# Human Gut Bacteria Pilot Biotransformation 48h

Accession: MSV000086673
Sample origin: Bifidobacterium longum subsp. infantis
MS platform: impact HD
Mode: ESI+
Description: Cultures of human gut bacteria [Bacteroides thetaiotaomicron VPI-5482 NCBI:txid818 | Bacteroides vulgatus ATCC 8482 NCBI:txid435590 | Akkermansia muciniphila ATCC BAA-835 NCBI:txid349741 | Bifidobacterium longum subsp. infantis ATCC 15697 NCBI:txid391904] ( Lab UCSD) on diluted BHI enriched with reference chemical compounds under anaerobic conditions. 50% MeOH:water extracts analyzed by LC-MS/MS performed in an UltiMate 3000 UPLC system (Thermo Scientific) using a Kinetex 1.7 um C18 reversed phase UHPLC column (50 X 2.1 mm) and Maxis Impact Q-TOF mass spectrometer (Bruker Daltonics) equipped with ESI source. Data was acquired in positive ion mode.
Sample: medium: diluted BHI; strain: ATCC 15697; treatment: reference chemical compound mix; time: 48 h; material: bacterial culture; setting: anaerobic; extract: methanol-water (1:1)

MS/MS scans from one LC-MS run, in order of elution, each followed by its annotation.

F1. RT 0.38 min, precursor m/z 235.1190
strong (>30%): 155.081 [C7H11N2O2+ (C4H4N2 lost)] 110.071 [C5H8N3+]
medium (5-30%): 235.119 [C11H15N4O2+ precursor] 156.084 146.060 [C9H8NO+ (C2H7N3O lost)] 127.086 [C6H11N2O+] 79.021 70.066
The ion is C11H15N4O2+.

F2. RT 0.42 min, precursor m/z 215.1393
strong (>30%): 116.071 [C5H10NO2+ (C5H9NO lost)] 72.081 [C4H10N+ valine immonium] 70.066 [C4H8N+ pyrrolinium (proline/pyrrolidine immonium)]
medium (5-30%): 125.070 [C6H9N2O+ (C4H10O2 lost)]
C10H18N2O3, seen as [M+H]+. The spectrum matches Valylproline, CC(C)C(N)C(=O)N1CCCC1C(=O)O (MSI level 2).

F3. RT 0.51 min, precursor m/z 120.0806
strong (>30%): 103.054 [C8H7+ (NH3 lost)] 91.055 [C7H7+ (CH3N lost)]
medium (5-30%): 120.080 [C8H10N+ precursor] 118.065 105.044 104.057 102.046 95.050 81.033 77.039 [C6H5+ (C2H5N lost)]
weak (<5%): 92.058
The ion is C8H10N+.

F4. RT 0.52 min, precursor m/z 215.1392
strong (>30%): 116.071 [C5H10NO2+ (C5H9NO lost)]
medium (5-30%): 117.072 72.082 [C4H10N+ valine immonium] 70.067
weak (<5%): 116.005
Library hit: Valylproline; C10H18N2O3; [M+H]+; CC(C)C(N)C(=O)N1CCCC1C(=O)O. Stereochemistry is not determined.

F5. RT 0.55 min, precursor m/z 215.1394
strong (>30%): 116.071 [C5H10NO2+ (C5H9NO lost)]
medium (5-30%): 125.011 72.081 [C4H10N+ valine immonium] 70.066 [C4H8N+ pyrrolinium (proline/pyrrolidine immonium)]
weak (<5%): 117.074 116.005
[M+H]+, C10H18N2O3, CC(C)C(N)C(=O)N1CCCC1C(=O)O, Valylproline [level 2]
